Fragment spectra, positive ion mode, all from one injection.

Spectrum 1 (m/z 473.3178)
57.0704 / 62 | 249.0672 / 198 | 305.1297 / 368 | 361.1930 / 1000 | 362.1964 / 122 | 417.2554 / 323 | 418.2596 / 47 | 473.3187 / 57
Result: Ion C29H46O3P+, likely [M+H]+ of C29H45O3P; structure open. Likely class: Benzene and substituted derivatives. Confidence 0.94. It comes off at 543 s.
Chance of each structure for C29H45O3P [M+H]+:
- CC(C)(C)c1ccc(OP(C)(=O)Oc2ccc(C(C)(C)C)cc2C(C)(C)C)c(C(C)(C)C)c1, p=0.25
- bis(2,4-ditert-butylphenyl) methyl phosphite, COP(Oc1ccc(C(C)(C)C)cc1C(C)(C)C)Oc1ccc(C(C)(C)C)cc1C(C)(C)C, p=0.14
- Cc1cc(C(C)(C)C)c(OP(O)Oc2ccc(C(C)(C)C)cc2C(C)(C)C)c(C(C)(C)C)c1, p=0.11
- none of these, p=0.50
Peak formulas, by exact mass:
- 57.0704 = C4H9+
- 249.0672 = C13H14O3P+
- 305.1297 = C17H22O3P+
- 361.1930 = C21H30O3P+
- 417.2554 = C25H38O3P+ loss of C4H8
- 473.3187 = precursor

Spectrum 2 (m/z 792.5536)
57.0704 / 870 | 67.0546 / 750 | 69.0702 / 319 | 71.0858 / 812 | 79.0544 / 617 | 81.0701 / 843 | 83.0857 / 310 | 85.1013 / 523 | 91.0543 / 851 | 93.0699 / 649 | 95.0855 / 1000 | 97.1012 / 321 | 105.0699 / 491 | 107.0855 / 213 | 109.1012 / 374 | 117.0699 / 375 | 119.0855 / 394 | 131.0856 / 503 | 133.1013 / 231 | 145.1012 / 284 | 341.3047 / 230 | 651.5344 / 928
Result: phosphatidylethanolamine; PE 40:6; C45H78NO8P; [M+H]+. Sum composition; the individual chains are not resolved. It comes off at 511 s.
Peak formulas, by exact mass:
- 57.0704 = C4H9+
- 67.0546 = C5H7+
- 69.0702 = C5H9+
- 71.0858 = C5H11+
- 79.0544 = C6H7+
- 81.0701 = C6H9+
- 83.0857 = C6H11+
- 85.1013 = C6H13+
- 91.0543 = C7H7+
- 93.0699 = C7H9+
- 95.0855 = C7H11+
- 97.1012 = C7H13+
- 105.0699 = C8H9+
- 107.0855 = C8H11+
- 109.1012 = C8H13+
- 117.0699 = C9H9+
- 119.0855 = C9H11+
- 131.0856 = C10H11+
- 133.1013 = C10H13+
- 145.1012 = C11H13+
- 341.3047 = C21H41O3+
- 651.5344 = C43H71O4+

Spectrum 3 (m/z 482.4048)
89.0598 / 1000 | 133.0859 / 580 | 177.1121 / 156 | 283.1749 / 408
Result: Ion C25H56NO7+, likely [M+NH4]+ of C25H52O7; structure open. Confidence 0.93. It comes off at 442 s.
Chance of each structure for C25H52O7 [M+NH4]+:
- CCCCCCCCCCCCCOCCOCCOCCOCCOCCOCCO, p=0.28
- CCCCCCCCCCCC(C)OCCOCCOCCOCCOCCOCCO (in silico), p=0.06
- none of these, p=0.66
Peak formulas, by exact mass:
- 283.1749 = C12H27O7+

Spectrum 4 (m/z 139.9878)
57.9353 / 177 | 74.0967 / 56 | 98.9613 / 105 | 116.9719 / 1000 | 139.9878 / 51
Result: Unknown. It comes off at 486 s.

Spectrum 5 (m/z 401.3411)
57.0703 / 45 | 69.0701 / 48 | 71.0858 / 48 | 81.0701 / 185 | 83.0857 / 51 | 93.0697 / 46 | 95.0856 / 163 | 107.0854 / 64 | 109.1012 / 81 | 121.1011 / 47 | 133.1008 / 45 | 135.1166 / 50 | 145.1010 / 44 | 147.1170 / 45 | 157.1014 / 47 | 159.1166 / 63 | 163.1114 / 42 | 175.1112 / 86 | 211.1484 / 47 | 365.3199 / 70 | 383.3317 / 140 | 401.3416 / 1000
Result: Level 3: C27H44O2 | [M+H]+ | 7-Oxocholesterol or isomer | CC(C)CCCC(C)C1CCC2C3C(=O)C=C4CC(O)CCC4(C)C3CCC12C. It comes off at 524 s.
Peak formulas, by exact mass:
- 57.0703 = C4H9+
- 69.0701 = C5H9+
- 81.0701 = C6H9+
- 83.0857 = C6H11+
- 93.0697 = C7H9+
- 95.0856 = C7H11+
- 107.0854 = C8H11+
- 109.1012 = C8H13+
- 121.1011 = C9H13+
- 133.1008 = C10H13+
- 135.1166 = C10H15+
- 145.1010 = C11H13+
- 147.1170 = C11H15+
- 157.1014 = C12H13+
- 159.1166 = C12H15+
- 163.1114 = C11H15O+
- 175.1112 = C12H15O+
- 211.1484 = C16H19+
- 365.3199 = C27H41+ loss of 2 H2O
- 383.3317 = C27H43O+ loss of H2O
- 401.3416 = precursor

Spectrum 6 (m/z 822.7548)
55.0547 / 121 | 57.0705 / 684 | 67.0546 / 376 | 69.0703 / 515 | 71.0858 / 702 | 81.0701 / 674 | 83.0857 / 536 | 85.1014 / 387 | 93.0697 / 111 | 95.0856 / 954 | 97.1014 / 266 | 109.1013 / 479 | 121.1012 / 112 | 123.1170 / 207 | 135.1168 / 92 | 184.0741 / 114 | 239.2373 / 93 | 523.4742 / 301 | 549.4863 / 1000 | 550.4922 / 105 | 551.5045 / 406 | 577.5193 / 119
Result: Lipid: TG 48:1 (C51H96O6, [M+NH4]+). It comes off at 549 s.
Peak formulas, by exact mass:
- 55.0547 = C4H7+
- 57.0705 = C4H9+
- 67.0546 = C5H7+
- 69.0703 = C5H9+
- 71.0858 = C5H11+
- 81.0701 = C6H9+
- 83.0857 = C6H11+
- 85.1014 = C6H13+
- 93.0697 = C7H9+
- 95.0856 = C7H11+
- 97.1014 = C7H13+
- 109.1013 = C8H13+
- 121.1012 = C9H13+
- 123.1170 = C9H15+
- 135.1168 = C10H15+
- 239.2373 = C16H31O+
- 523.4742 = C33H63O4+
- 549.4863 = C35H65O4+
- 551.5045 = C35H67O4+
- 577.5193 = C37H69O4+

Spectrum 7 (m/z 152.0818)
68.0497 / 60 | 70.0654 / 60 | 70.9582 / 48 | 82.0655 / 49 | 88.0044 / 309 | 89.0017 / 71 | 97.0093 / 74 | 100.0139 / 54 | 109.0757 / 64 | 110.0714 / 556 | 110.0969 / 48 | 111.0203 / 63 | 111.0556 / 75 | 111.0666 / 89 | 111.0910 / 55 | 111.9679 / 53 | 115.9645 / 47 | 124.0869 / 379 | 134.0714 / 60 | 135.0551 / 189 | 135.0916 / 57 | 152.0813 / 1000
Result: The ion is C7H10N3O+. Confidence 1.00. It comes off at 560 s.
Chance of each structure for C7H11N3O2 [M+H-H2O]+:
- 3-amino-4-(1H-imidazol-5-yl)butanoic acid, NC(CC(=O)O)Cc1cnc[nH]1, p=0.30
- 1-Methyl-L-histidine, Cn1cnc(CC(N)C(=O)O)c1, p=0.04
- none of these, p=0.66
Peak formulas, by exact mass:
- 68.0497 = C4H6N+ loss of C3H4N2O
- 70.0654 = C4H8N+ loss of C3H2N2O
- 82.0655 = C5H8N+ loss of C2H2N2O
- 109.0757 = C6H9N2+ loss of HNCO
- 110.0714 = C5H8N3+ loss of C2H2O
- 111.0556 = C5H7N2O+ loss of C2H3N
- 124.0869 = C6H10N3+ loss of CO
- 134.0714 = C7H8N3+ loss of H2O
- 135.0551 = C7H7N2O+ loss of NH3
- 152.0813 = precursor

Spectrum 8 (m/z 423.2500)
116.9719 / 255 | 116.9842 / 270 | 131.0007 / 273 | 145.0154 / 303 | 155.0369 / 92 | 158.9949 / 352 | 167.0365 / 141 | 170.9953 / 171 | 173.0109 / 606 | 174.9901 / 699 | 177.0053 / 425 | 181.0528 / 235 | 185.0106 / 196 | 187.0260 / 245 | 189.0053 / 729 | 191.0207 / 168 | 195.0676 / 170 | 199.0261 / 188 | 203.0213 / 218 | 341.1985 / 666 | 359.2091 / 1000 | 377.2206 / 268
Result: No annotation. It comes off at 529 s.

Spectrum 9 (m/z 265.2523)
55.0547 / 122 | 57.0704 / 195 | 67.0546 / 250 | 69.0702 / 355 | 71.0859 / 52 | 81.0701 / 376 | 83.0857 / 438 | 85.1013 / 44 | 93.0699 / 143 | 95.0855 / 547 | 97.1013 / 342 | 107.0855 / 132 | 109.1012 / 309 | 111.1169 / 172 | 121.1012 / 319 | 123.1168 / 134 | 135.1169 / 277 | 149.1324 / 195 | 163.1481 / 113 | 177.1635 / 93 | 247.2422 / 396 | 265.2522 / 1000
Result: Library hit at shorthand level: FA 18:1 | C18H34O2 | [M+H-H2O]+. It comes off at 503 s.
Peak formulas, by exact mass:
- 55.0547 = C4H7+
- 57.0704 = C4H9+
- 67.0546 = C5H7+
- 69.0702 = C5H9+
- 71.0859 = C5H11+
- 81.0701 = C6H9+
- 83.0857 = C6H11+
- 85.1013 = C6H13+
- 93.0699 = C7H9+
- 95.0855 = C7H11+
- 97.1013 = C7H13+
- 107.0855 = C8H11+
- 109.1012 = C8H13+
- 111.1169 = C8H15+
- 121.1012 = C9H13+
- 123.1168 = C9H15+
- 135.1169 = C10H15+
- 149.1324 = C11H17+
- 163.1481 = C12H19+
- 177.1635 = C13H21+ loss of C5H12O
- 247.2422 = C18H31+ loss of H2O
- 265.2522 = precursor

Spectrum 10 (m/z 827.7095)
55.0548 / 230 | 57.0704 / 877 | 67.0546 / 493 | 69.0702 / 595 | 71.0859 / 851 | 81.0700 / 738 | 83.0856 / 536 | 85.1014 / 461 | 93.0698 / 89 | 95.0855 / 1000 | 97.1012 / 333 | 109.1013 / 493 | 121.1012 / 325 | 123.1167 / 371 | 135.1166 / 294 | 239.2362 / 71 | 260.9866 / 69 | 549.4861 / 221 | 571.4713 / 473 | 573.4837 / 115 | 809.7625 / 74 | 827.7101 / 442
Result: Ion C51H96NaO6+, likely [M+Na]+ of C51H96O6; structure open. Confidence 0.91. It comes off at 565 s.
Peak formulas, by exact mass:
- 55.0548 = C4H7+
- 57.0704 = C4H9+
- 67.0546 = C5H7+
- 69.0702 = C5H9+
- 71.0859 = C5H11+
- 81.0700 = C6H9+
- 83.0856 = C6H11+
- 85.1014 = C6H13+
- 93.0698 = C7H9+
- 95.0855 = C7H11+
- 97.1012 = C7H13+
- 109.1013 = C8H13+
- 121.1012 = C9H13+
- 123.1167 = C9H15+
- 135.1166 = C10H15+
- 239.2362 = C16H31O+
- 571.4713 = C35H64NaO4+
- 573.4837 = C35H66NaO4+
- 827.7101 = precursor

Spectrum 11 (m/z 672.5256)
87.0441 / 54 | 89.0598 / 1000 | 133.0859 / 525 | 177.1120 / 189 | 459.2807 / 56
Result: Ion C34H74NO11+, likely [M+NH4]+ of C34H70O11; structure open. Likely class: Organooxygen compounds. Confidence 0.92. It comes off at 459 s.
Chance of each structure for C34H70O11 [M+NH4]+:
- CCCCCCCCCCCCCCOCCOCCOCCOCCOCCOCCOCCOCCOCCOCCO, p=0.28
- CCCCCCCCCCCCC(C)OCCOCCOCCOCCOCCOCCOCCOCCOCCOCCO (in silico), p=0.05
- none of these, p=0.67
Peak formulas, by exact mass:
- 87.0441 = C4H7O2+
- 89.0598 = C4H9O2+
- 133.0859 = C6H13O3+
- 177.1120 = C8H17O4+
- 459.2807 = C20H43O11+

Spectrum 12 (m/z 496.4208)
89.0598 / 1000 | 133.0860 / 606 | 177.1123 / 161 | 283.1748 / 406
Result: Ion C26H58NO7+, likely [M+NH4]+ of C26H54O7; structure open. Confidence 0.92. It comes off at 465 s.
Chance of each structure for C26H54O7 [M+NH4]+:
- 3,6,9,12,15,18-Hexaoxadotriacontan-1-ol, CCCCCCCCCCCCCCOCCOCCOCCOCCOCCOCCO, p=0.30
- CCCCCCCCCCCCC(C)OCCOCCOCCOCCOCCOCCO (in silico), p=0.07
- none of these, p=0.63
Peak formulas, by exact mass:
- 283.1748 = C12H27O7+

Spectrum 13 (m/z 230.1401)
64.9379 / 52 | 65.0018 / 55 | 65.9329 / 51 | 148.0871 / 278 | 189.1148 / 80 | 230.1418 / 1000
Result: Unassigned. It comes off at 552 s.

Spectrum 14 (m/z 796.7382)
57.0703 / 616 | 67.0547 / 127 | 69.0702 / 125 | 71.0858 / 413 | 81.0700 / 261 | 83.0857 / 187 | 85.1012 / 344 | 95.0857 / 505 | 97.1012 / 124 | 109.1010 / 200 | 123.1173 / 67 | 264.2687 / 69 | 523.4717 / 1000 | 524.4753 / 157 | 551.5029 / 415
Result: [M+NH4]+ of TG 46:0, C49H94O6 (rule-based lipid annotation). It comes off at 568 s.
Peak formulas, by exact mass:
- 57.0703 = C4H9+
- 67.0547 = C5H7+
- 69.0702 = C5H9+
- 71.0858 = C5H11+
- 81.0700 = C6H9+
- 83.0857 = C6H11+
- 85.1012 = C6H13+
- 95.0857 = C7H11+
- 97.1012 = C7H13+
- 109.1010 = C8H13+
- 123.1173 = C9H15+
- 264.2687 = C18H34N+
- 523.4717 = C33H63O4+
- 551.5029 = C35H67O4+

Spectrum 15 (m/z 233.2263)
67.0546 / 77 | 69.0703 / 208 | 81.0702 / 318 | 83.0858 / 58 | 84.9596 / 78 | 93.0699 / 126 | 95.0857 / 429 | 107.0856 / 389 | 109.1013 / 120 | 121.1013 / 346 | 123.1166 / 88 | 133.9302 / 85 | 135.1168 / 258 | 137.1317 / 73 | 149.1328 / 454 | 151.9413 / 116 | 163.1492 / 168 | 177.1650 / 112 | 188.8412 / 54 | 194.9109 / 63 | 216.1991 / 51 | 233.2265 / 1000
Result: The ion is C17H29+. Confidence 1.00. It comes off at 475 s.
Chance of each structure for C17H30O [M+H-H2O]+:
- heptadeca-7,9,12-trien-6-ol, CCCCC=CCC=CC=CC(O)CCCCC, p=0.08
- C=CCCCCCC(O)C=CC=CCCCCC (in silico), p=0.04
- none of these, p=0.88
Peak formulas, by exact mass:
- 67.0546 = C5H7+
- 69.0703 = C5H9+
- 81.0702 = C6H9+
- 83.0858 = C6H11+
- 93.0699 = C7H9+
- 95.0857 = C7H11+
- 107.0856 = C8H11+
- 109.1013 = C8H13+
- 121.1013 = C9H13+
- 123.1166 = C9H15+
- 135.1168 = C10H15+ loss of C7H14
- 137.1317 = C10H17+ loss of C7H12
- 149.1328 = C11H17+ loss of C6H12
- 163.1492 = C12H19+ loss of C5H10
- 233.2265 = precursor

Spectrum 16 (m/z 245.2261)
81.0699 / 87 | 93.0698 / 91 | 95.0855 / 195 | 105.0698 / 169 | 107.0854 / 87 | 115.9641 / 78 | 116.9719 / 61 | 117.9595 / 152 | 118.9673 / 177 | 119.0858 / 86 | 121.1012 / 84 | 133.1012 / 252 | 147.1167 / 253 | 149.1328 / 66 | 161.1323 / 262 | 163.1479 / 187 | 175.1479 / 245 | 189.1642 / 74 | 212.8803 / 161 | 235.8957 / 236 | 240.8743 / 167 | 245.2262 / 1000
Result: The ion is C18H29+. Confidence 1.00. It comes off at 474 s.
Chance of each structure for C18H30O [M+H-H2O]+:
- octadeca-7,9,12,15-tetraen-6-ol, CCC=CCC=CCC=CC=CC(O)CCCCC, p=0.12
- octadeca-4,6,9,12-tetraen-3-ol, CCCCCC=CCC=CCC=CC=CC(O)CC, p=0.03
- none of these, p=0.85
Peak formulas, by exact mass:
- 81.0699 = C6H9+
- 93.0698 = C7H9+
- 95.0855 = C7H11+
- 105.0698 = C8H9+
- 107.0854 = C8H11+
- 119.0858 = C9H11+
- 121.1012 = C9H13+
- 133.1012 = C10H13+
- 147.1167 = C11H15+ loss of C7H14
- 149.1328 = C11H17+ loss of C7H12
- 161.1323 = C12H17+ loss of C6H12
- 163.1479 = C12H19+ loss of C6H10
- 175.1479 = C13H19+ loss of C5H10
- 189.1642 = C14H21+ loss of C4H8
- 245.2262 = precursor

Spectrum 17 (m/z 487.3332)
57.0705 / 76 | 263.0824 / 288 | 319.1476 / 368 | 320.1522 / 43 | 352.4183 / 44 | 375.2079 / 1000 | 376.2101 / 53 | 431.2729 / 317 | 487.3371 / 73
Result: Ion C30H48O3P+, likely [M+H]+ of C30H47O3P; structure open. Confidence 0.98. It comes off at 554 s.
Chance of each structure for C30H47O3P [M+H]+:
- CCP(=O)(Oc1ccc(C(C)(C)C)cc1C(C)(C)C)Oc1ccc(C(C)(C)C)cc1C(C)(C)C (in silico), p=0.08
- bis(2,4-ditert-butyl-6-methylphenyl) hydrogen phosphite, Cc1cc(C(C)(C)C)cc(C(C)(C)C)c1OP(O)Oc1c(C)cc(C(C)(C)C)cc1C(C)(C)C, p=0.06
- bis(2,4-ditert-butylphenyl) ethyl phosphite, CCOP(Oc1ccc(C(C)(C)C)cc1C(C)(C)C)Oc1ccc(C(C)(C)C)cc1C(C)(C)C, p=0.04
- bis(2,6-ditert-butyl-4-methylphenyl) hydrogen phosphite, Cc1cc(C(C)(C)C)c(OP(O)Oc2c(C(C)(C)C)cc(C)cc2C(C)(C)C)c(C(C)(C)C)c1, p=0.04
- none of these, p=0.78
Peak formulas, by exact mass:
- 57.0705 = C4H9+
- 263.0824 = C14H16O3P+
- 375.2079 = C22H32O3P+
- 431.2729 = C26H40O3P+ loss of C4H8
- 487.3371 = precursor

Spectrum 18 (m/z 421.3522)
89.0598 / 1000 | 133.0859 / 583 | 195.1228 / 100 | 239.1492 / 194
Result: Ion C23H49O6+, likely [M+H]+ of C23H48O6; structure open. Likely class: Organooxygen compounds. Confidence 0.99. It comes off at 445 s.
Chance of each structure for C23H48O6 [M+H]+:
- 2-[2-[2-[2-(2-tridecoxyethoxy)ethoxy]ethoxy]ethoxy]ethanol, CCCCCCCCCCCCCOCCOCCOCCOCCOCCO, p=0.16
- CCCCCCCCCCCC(C)OCCOCCOCCOCCOCCO (in silico), p=0.08
- none of these, p=0.76
Peak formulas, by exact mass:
- 195.1228 = C8H19O5+
- 239.1492 = C10H23O6+

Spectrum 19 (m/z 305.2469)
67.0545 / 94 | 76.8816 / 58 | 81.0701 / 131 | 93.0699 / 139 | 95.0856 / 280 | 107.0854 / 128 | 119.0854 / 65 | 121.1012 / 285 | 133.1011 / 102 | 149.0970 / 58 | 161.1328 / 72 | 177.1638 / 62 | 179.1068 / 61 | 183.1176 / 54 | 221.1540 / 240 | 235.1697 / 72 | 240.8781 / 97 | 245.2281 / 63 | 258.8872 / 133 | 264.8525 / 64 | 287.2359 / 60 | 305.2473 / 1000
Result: The ion is C20H33O2+. Confidence 1.00. It comes off at 476 s.
Peak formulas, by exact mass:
- 67.0545 = C5H7+
- 81.0701 = C6H9+
- 93.0699 = C7H9+
- 95.0856 = C7H11+
- 107.0854 = C8H11+
- 119.0854 = C9H11+
- 121.1012 = C9H13+
- 133.1011 = C10H13+
- 149.0970 = C10H13O+
- 161.1328 = C12H17+
- 177.1638 = C13H21+
- 179.1068 = C11H15O2+
- 221.1540 = C14H21O2+ loss of C6H12
- 235.1697 = C15H23O2+ loss of C5H10
- 287.2359 = C20H31O+ loss of H2O
- 305.2473 = precursor

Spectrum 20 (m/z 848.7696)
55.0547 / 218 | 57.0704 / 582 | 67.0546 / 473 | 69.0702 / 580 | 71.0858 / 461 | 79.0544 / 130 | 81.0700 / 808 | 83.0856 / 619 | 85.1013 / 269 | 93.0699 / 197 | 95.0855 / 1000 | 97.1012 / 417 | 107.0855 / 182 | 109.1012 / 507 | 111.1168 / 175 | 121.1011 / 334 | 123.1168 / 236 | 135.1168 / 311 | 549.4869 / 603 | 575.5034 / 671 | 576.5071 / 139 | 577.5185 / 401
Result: Lipid: TG 50:2 (C53H98O6, [M+NH4]+). It comes off at 567 s.
Peak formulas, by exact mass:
- 55.0547 = C4H7+
- 57.0704 = C4H9+
- 67.0546 = C5H7+
- 69.0702 = C5H9+
- 71.0858 = C5H11+
- 79.0544 = C6H7+
- 81.0700 = C6H9+
- 83.0856 = C6H11+
- 85.1013 = C6H13+
- 93.0699 = C7H9+
- 95.0855 = C7H11+
- 97.1012 = C7H13+
- 107.0855 = C8H11+
- 109.1012 = C8H13+
- 111.1168 = C8H15+
- 121.1011 = C9H13+
- 123.1168 = C9H15+
- 135.1168 = C10H15+
- 549.4869 = C35H65O4+
- 575.5034 = C37H67O4+
- 577.5185 = C37H69O4+

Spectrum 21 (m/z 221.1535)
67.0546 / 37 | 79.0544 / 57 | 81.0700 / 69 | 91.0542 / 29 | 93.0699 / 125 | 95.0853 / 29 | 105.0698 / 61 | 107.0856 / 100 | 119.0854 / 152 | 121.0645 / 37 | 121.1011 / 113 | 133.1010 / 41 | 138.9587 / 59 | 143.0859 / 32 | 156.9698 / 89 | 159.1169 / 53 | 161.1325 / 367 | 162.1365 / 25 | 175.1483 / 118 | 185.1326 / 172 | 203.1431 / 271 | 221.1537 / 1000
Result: The ion is C14H21O2+. Confidence 1.00. It comes off at 468 s.
Peak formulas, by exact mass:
- 67.0546 = C5H7+
- 79.0544 = C6H7+
- 81.0700 = C6H9+
- 91.0542 = C7H7+
- 93.0699 = C7H9+
- 95.0853 = C7H11+
- 105.0698 = C8H9+
- 107.0856 = C8H11+
- 119.0854 = C9H11+
- 121.0645 = C8H9O+
- 121.1011 = C9H13+
- 133.1010 = C10H13+ loss of C4H8O2
- 143.0859 = C11H11+ loss of C3H10O2
- 159.1169 = C12H15+ loss of C2H6O2
- 161.1325 = C12H17+ loss of C2H4O2
- 175.1483 = C13H19+ loss of CH2O2
- 185.1326 = C14H17+ loss of 2 H2O
- 203.1431 = C14H19O+ loss of H2O
- 221.1537 = precursor

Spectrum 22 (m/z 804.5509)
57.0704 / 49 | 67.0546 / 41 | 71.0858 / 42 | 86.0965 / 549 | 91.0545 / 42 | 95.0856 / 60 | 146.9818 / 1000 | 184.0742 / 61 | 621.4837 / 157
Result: Ion C44H80NNaO8P+, likely [M+Na]+ of C44H80NO8P; structure open. Confidence 0.92. It comes off at 527 s.
Peak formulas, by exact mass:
- 57.0704 = C4H9+
- 67.0546 = C5H7+
- 71.0858 = C5H11+
- 86.0965 = C5H12N+
- 91.0545 = C7H7+
- 95.0856 = C7H11+
- 146.9818 = C2H5NaO4P+

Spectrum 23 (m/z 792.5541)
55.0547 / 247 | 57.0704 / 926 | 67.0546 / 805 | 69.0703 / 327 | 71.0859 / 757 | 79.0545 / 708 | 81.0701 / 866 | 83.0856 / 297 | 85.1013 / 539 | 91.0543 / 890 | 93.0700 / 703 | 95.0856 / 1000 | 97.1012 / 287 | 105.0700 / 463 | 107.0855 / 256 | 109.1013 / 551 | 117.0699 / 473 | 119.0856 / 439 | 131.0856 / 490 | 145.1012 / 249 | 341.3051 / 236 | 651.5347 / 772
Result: [M+H]+ of PE 40:6, C45H78NO8P (rule-based lipid annotation). It comes off at 541 s.
Peak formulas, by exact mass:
- 55.0547 = C4H7+
- 57.0704 = C4H9+
- 67.0546 = C5H7+
- 69.0703 = C5H9+
- 71.0859 = C5H11+
- 79.0545 = C6H7+
- 81.0701 = C6H9+
- 83.0856 = C6H11+
- 85.1013 = C6H13+
- 91.0543 = C7H7+
- 93.0700 = C7H9+
- 95.0856 = C7H11+
- 97.1012 = C7H13+
- 105.0700 = C8H9+
- 107.0855 = C8H11+
- 109.1013 = C8H13+
- 117.0699 = C9H9+
- 119.0856 = C9H11+
- 131.0856 = C10H11+
- 145.1012 = C11H13+
- 341.3051 = C21H41O3+
- 651.5347 = C43H71O4+

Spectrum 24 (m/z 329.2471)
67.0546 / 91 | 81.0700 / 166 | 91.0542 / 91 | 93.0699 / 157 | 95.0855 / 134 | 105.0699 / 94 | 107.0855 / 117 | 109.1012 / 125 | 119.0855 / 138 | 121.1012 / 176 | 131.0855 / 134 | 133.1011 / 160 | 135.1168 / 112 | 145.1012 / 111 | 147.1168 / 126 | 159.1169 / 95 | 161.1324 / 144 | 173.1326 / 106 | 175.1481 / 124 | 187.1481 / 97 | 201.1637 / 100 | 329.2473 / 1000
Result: The ion is C22H33O2+. Confidence 1.00. It comes off at 463 s.
Peak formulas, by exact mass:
- 67.0546 = C5H7+
- 81.0700 = C6H9+
- 91.0542 = C7H7+
- 93.0699 = C7H9+
- 95.0855 = C7H11+
- 105.0699 = C8H9+
- 107.0855 = C8H11+
- 109.1012 = C8H13+
- 119.0855 = C9H11+
- 121.1012 = C9H13+
- 131.0855 = C10H11+
- 133.1011 = C10H13+
- 135.1168 = C10H15+
- 145.1012 = C11H13+
- 147.1168 = C11H15+
- 159.1169 = C12H15+
- 161.1324 = C12H17+
- 173.1326 = C13H17+
- 175.1481 = C13H19+
- 187.1481 = C14H19+
- 201.1637 = C15H21+
- 329.2473 = precursor

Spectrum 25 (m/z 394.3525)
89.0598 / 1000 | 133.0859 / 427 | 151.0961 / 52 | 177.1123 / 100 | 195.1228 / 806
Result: Ion C21H48NO5+, likely [M+NH4]+ of C21H44O5; structure open. Confidence 0.98. It comes off at 445 s.
Chance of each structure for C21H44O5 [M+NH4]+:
- 2-[2-[2-(2-tridecoxyethoxy)ethoxy]ethoxy]ethanol, CCCCCCCCCCCCCOCCOCCOCCOCCO, p=0.13
- 2-[2-[2-(2-tridecan-7-yloxyethoxy)ethoxy]ethoxy]ethanol, CCCCCCC(CCCCCC)OCCOCCOCCOCCO, p=0.06
- CCCCCCCCCCCC(C)OCCOCCOCCOCCO (in silico), p=0.04
- none of these, p=0.77
Peak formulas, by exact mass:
- 151.0961 = C6H15O4+
- 195.1228 = C8H19O5+

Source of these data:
Species: Mus musculus
Mass spectrometer: Q Exactive
Preparation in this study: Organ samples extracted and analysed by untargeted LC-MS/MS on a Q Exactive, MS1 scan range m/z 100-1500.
Run details: material: brain; sex: female
Dataset: ABX 3D Mouse Plates 22-28
